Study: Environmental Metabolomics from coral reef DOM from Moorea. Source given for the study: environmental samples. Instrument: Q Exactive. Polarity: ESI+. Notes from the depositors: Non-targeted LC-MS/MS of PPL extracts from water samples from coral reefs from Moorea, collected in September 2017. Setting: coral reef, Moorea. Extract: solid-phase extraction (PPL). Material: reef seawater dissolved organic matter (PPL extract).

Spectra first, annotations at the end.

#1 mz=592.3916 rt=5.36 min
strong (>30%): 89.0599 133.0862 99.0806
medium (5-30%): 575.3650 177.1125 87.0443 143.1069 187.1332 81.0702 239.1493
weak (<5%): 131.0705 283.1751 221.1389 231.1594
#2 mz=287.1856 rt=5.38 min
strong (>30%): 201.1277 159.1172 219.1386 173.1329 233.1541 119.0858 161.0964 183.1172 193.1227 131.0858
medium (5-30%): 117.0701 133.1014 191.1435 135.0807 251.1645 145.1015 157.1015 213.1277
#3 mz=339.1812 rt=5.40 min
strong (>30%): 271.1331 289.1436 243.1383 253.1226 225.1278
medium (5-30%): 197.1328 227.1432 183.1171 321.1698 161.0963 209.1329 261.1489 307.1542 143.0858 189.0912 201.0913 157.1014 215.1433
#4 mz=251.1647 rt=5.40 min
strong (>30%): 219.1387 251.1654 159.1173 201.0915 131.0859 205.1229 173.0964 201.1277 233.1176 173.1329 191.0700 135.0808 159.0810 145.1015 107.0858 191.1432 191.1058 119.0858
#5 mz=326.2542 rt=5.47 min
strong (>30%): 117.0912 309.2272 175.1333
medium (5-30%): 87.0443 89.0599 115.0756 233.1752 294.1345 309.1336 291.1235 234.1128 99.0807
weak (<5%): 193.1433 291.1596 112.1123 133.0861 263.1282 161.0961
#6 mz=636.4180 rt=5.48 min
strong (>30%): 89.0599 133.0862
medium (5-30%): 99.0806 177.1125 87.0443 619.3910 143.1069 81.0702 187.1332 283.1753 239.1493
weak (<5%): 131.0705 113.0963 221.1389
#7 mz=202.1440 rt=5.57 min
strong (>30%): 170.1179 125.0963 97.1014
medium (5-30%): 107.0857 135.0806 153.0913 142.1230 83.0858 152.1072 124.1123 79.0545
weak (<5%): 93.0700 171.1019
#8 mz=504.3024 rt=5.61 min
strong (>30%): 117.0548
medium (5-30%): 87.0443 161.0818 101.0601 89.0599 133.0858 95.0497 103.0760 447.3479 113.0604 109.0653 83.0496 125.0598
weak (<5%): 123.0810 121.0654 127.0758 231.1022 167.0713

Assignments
1 (592.3916): Ion C26H58NO13+, likely [M+NH4]+ of C26H54O13; structure open. Likely class: Organooxygen compounds.
Peak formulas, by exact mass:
  m/z 575.3650 C26H55O13+ (NH3 lost)
  m/z 283.1751 C12H27O7+
  m/z 239.1493 C10H23O6+
  m/z 187.1332 C10H19O3+
  m/z 177.1125 C8H17O4+
  m/z 143.1069 C8H15O2+
  m/z 133.0862 C6H13O3+
  m/z 131.0705 C6H11O3+
  m/z 99.0806 C6H11O+
  m/z 89.0599 C4H9O2+
  m/z 87.0443 C4H7O2+
  m/z 81.0702 C6H9+
2 (287.1856): Ion C15H27O5+, likely [M+H]+ of C15H26O5; structure open.
Peak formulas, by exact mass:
  m/z 251.1645 C15H23O3+ (2 H2O lost)
  m/z 233.1541 C15H21O2+ (3 H2O lost)
  m/z 219.1386 C14H19O2+ (CH8O3 lost)
  m/z 201.1277 C14H17O+ (CH10O4 lost)
  m/z 193.1227 C12H17O2+ (C3H10O3 lost)
  m/z 191.1435 C13H19O+ (C2H8O4 lost)
  m/z 183.1172 C14H15+
  m/z 173.1329 C13H17+
  m/z 159.1172 C12H15+
  m/z 157.1015 C12H13+
  m/z 135.0807 C9H11O+
  m/z 133.1014 C10H13+
  m/z 119.0858 C9H11+
  m/z 117.0701 C9H9+
3 (339.1812): The ion is C18H27O6+.
Peak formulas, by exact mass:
  m/z 321.1698 C18H25O5+ (H2O lost)
  m/z 307.1542 C17H23O5+ (CH4O lost)
  m/z 289.1436 C17H21O4+ (CH6O2 lost)
  m/z 271.1331 C17H19O3+ (CH8O3 lost)
  m/z 261.1489 C16H21O3+ (C2H6O3 lost)
  m/z 253.1226 C17H17O2+ (CH10O4 lost)
  m/z 243.1383 C16H19O2+ (C2H8O4 lost)
  m/z 227.1432 C16H19O+
  m/z 225.1278 C16H17O+
  m/z 215.1433 C15H19O+
  m/z 209.1329 C16H17+
  m/z 197.1328 C15H17+
  m/z 189.0912 C12H13O2+
  m/z 183.1171 C14H15+
  m/z 161.0963 C11H13O+
  m/z 157.1014 C12H13+
  m/z 143.0858 C11H11+
4 (251.1647): The ion is C15H23O3+. (p = 1.00) May be an in-source fragment of 2.
Peak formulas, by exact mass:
  m/z 251.1654 C15H23O3+ (precursor)
  m/z 219.1387 C14H19O2+ (CH4O lost)
  m/z 205.1229 C13H17O2+ (C2H6O lost)
  m/z 201.1277 C14H17O+ (CH6O2 lost)
  m/z 191.1432 C13H19O+ (C2H4O2 lost)
  m/z 173.1329 C13H17+ (C2H6O3 lost)
  m/z 173.0964 C12H13O+ (C3H10O2 lost)
  m/z 159.1173 C12H15+ (C3H8O3 lost)
  m/z 135.0808 C9H11O+
  m/z 119.0858 C9H11+
  m/z 107.0858 C8H11+
5 (326.2542): Ion C15H36NO6+, likely [M+NH4]+ of C15H32O6; structure open.
Peak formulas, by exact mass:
  m/z 309.2272 C15H33O6+ (NH3 lost)
  m/z 233.1752 C12H25O4+ (C3H11NO2 lost)
  m/z 193.1433 C9H21O4+
  m/z 175.1333 C9H19O3+
  m/z 117.0912 C6H13O2+
  m/z 115.0756 C6H11O2+
  m/z 99.0807 C6H11O+
  m/z 89.0599 C4H9O2+
  m/z 87.0443 C4H7O2+
6 (636.4180): Ion C28H62NO14+, likely [M+NH4]+ of C28H58O14; structure open.
Peak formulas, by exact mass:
  m/z 619.3910 C28H59O14+ (NH3 lost)
  m/z 283.1753 C12H27O7+
  m/z 239.1493 C10H23O6+
  m/z 187.1332 C10H19O3+
  m/z 177.1125 C8H17O4+
  m/z 143.1069 C8H15O2+
  m/z 133.0862 C6H13O3+
  m/z 131.0705 C6H11O3+
  m/z 99.0806 C6H11O+
  m/z 89.0599 C4H9O2+
  m/z 87.0443 C4H7O2+
  m/z 81.0702 C6H9+
7 (202.1440): The ion is C10H20NO3+. (p = 1.00).
Peak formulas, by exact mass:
  m/z 170.1179 C9H16NO2+ (CH4O lost)
  m/z 153.0913 C9H13O2+ (CH7NO lost)
  m/z 152.1072 C9H14NO+ (CH6O2 lost)
  m/z 142.1230 C8H16NO+ (C2H4O2 lost)
  m/z 135.0806 C9H11O+ (CH9NO2 lost)
  m/z 125.0963 C8H13O+ (C2H7NO2 lost)
  m/z 124.1123 C8H14N+ (C2H6O3 lost)
  m/z 107.0857 C8H11+ (C2H9NO3 lost)
  m/z 97.1014 C7H13+
  m/z 83.0858 C6H11+
  m/z 79.0545 C6H7+
8 (504.3024): Ion C21H46NO12+, likely [M+NH4]+ of C21H42O12; structure open. (p = 0.97).
Possible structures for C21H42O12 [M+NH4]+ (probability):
  COC(=O)COCCOCCOCCOCCOCCOCCOCCOCCOCCO 0.39
  O=C(O)CCOCCOCCOCCOCCOCCOCCOCCOCCOCCO 0.05
  not listed 0.56
Peak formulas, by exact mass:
  m/z 161.0818 C7H13O4+
  m/z 133.0858 C6H13O3+
  m/z 125.0598 C7H9O2+
  m/z 117.0548 C5H9O3+
  m/z 113.0604 C6H9O2+
  m/z 109.0653 C7H9O+
  m/z 103.0760 C5H11O2+
  m/z 101.0601 C5H9O2+
  m/z 95.0497 C6H7O+
  m/z 89.0599 C4H9O2+
  m/z 87.0443 C4H7O2+
  m/z 83.0496 C5H7O+
